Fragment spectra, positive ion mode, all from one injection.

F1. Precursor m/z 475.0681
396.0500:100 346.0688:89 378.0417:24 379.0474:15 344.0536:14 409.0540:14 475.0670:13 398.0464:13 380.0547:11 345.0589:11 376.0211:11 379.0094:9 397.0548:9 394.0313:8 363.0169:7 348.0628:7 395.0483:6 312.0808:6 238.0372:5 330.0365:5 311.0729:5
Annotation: Unknown. Retention 8.9 min.

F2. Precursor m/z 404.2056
105.0695:100[C8H9+] 121.0643:47[C8H9O+] 119.0481:26[C8H7O+] 387.1803:15[C22H27O6+ (loss of NH3)] 267.1221:14[C14H19O5+] 93.0696:12[C7H9+] 147.0648:8[C6H11O4+] 106.0729:8 129.0543:7[C6H9O3+] 69.0335:5[C4H5O+] 122.0679:4 83.0489:4 111.0437:4 388.1854:3 91.0539:3
Annotation: Ion C22H30NO6+, likely [M+NH4]+ of C22H26O6; structure open. Estimated probability 0.95. Retention 9.1 min.
Structure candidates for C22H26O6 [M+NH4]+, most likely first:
- 0.47 Cc1ccc(C2OC3COC(c4ccc(C)cc4)OC3C(C(O)CO)O2)cc1
- 0.09 Cc1ccc(C2OCC(C(O)C(O)C3COC(c4ccc(C)cc4)O3)O2)cc1
- 0.04 Cc1ccccc1C1OC2COC(c3ccccc3C)OC2C(C(O)CO)O1
- 0.03 Cc1ccc(C2OCC(C3OC(c4ccc(C)cc4)OC3C(O)CO)O2)cc1
- 0.37 none of these

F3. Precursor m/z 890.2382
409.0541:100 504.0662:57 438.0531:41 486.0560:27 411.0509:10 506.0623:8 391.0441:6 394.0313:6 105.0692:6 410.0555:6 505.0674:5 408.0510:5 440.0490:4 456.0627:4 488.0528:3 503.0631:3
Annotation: No confident match or formula. Retention 9.2 min.

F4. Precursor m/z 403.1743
119.0485:100[C8H7O+] 105.0692:35[C8H9+] 121.0643:21[C8H9O+] 265.1057:9[C14H17O5+] 147.0645:8[C6H11O4+] 120.0519:8 129.0539:7[C6H9O3+] 283.1167:6[C14H19O6+] 387.1782:6 267.1227:6[C14H19O5+] 91.0540:6[C7H7+] 93.0691:6[C7H9+] 69.0329:5[C4H5O+] 137.0594:5[C8H9O2+] 111.0433:4 83.0491:3
Annotation: Ion C22H27O7+, likely [M+H]+ of C22H26O7; structure open. Likely class: Benzene and substituted derivatives. Estimated probability 0.96. Retention 9.2 min.
Structure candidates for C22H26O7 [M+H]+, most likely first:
- 0.06 Cc1ccc(C2OC3COC(c4ccc(CO)cc4)OC3C(C(O)CO)O2)cc1 (in silico)
- 0.04 Cc1ccc(C2OCC3OC(c4ccc(CO)cc4)OC(C(O)CO)C3O2)cc1 (in silico)
- 0.04 Cc1ccc(C(=O)OCC(O)C(O)C(O)C2COC(c3ccc(C)cc3)O2)cc1 (in silico)
- 0.86 none of these

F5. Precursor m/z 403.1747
119.0485:100[C8H7O+] 105.0693:47[C8H9+] 121.0642:24[C8H9O+] 147.0646:11[C6H11O4+] 267.1222:10[C14H19O5+] 129.0537:9[C6H9O3+] 120.0518:9 265.1060:9[C14H17O5+] 93.0692:8[C7H9+] 91.0539:7[C7H7+] 387.1807:7 283.1174:6[C14H19O6+] 137.0590:6[C8H9O2+] 69.0329:6[C4H5O+] 111.0439:4[C6H7O2+] 131.0709:4
Annotation: Ion C22H27O7+, likely [M+H]+ of C22H26O7; structure open. Likely class: Benzene and substituted derivatives. Estimated probability 0.96. Retention 9.2 min.
Structure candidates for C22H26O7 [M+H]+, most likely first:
- 0.06 Cc1ccc(C2OC3COC(c4ccc(CO)cc4)OC3C(C(O)CO)O2)cc1 (in silico)
- 0.04 Cc1ccc(C2OCC3OC(c4ccc(CO)cc4)OC(C(O)CO)C3O2)cc1 (in silico)
- 0.04 Cc1ccc(C(=O)OCC(O)C(O)C(O)C2COC(c3ccc(C)cc3)O2)cc1 (in silico)
- 0.86 none of these

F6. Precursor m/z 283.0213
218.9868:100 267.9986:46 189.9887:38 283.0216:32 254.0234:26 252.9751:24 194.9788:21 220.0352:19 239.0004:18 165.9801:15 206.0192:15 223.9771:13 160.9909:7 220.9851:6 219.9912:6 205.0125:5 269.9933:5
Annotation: Unassigned. Retention 9.5 min.

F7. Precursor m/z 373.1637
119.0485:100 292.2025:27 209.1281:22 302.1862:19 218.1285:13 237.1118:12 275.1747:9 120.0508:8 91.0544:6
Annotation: No annotation. Retention 9.6 min.

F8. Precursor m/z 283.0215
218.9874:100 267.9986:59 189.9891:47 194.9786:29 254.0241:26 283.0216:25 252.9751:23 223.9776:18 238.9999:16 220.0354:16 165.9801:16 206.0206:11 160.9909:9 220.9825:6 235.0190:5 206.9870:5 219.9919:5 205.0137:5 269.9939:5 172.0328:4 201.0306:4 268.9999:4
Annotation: Unassigned. Retention 9.6 min.

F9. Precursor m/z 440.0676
378.0360:100 440.0678:100[C17H8F2N9O4+ (precursor)] 393.0588:58[C17H8FN7O4+•] 346.0630:36 288.0665:29 422.0583:23 349.0393:10 380.0321:10 320.0399:9 268.0318:9 377.0334:8 438.0502:8 317.0680:6 205.0437:5
Annotation: Precursor ion composition C17H8F2N9O4+; no structure assigned. Retention 9.6 min.

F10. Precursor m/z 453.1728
453.1717:100[C20H30NaO10+ (precursor)] 281.0982:27[C12H18NaO6+] 195.0620:17[C8H12NaO4+] 373.0317:12 374.0352:11 367.1366:7 344.0341:5 326.0329:5 375.0294:4 282.1031:4 325.0270:3 346.0386:3 298.0466:3 300.0533:3 386.0365:2
Annotation: Ion C20H30NaO10+, likely [M+Na]+ of C20H30O10; structure open. Estimated probability 0.98. Retention 9.8 min.
Structure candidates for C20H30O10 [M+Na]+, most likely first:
- 0.41 CC1CC(=O)OC(C)CC(=O)OC(C)CC(=O)OC(C)CC(=O)OC(C)CC(=O)O1
- 0.03 CCC1OC(=O)C(CC)OC(=O)C(CC)OC(=O)C(CC)OC(=O)C(CC)OC1=O
- 0.56 none of these

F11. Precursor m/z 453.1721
453.1723:100[C20H30NaO10+ (precursor)] 281.0994:24 195.0624:17[C8H12NaO4+] 373.0314:9 374.0367:8 367.1358:7 344.0341:3 346.0414:3 282.1026:3 375.0348:3 326.0329:3 298.0464:2 325.0280:2 386.0356:2 404.0452:2 358.0064:1 368.1409:1 300.0521:1 359.0120:1 196.0652:1 215.0190:1[C8H7O7+] 109.0259:1
Annotation: Ion C20H30NaO10+, likely [M+Na]+ of C20H30O10; structure open. Estimated probability 0.98. Retention 9.8 min.
Structure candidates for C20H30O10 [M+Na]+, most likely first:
- 0.41 CC1CC(=O)OC(C)CC(=O)OC(C)CC(=O)OC(C)CC(=O)OC(C)CC(=O)O1
- 0.03 CCC1OC(=O)C(CC)OC(=O)C(CC)OC(=O)C(CC)OC(=O)C(CC)OC1=O
- 0.56 none of these

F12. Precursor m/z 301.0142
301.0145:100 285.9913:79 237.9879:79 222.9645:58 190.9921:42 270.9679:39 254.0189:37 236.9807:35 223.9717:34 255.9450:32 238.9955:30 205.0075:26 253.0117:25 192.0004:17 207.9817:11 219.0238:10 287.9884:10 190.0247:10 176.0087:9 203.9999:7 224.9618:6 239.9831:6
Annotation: Unknown. Retention 9.9 min.

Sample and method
Organism or sample type: Burkholderia cenocepacia
Instrument: impact II
Sample metadata: medium: M9 minimal medium; strain: J2315; method: positive mode, impact II; genotype: wild type; extract: ethyl acetate
Dataset: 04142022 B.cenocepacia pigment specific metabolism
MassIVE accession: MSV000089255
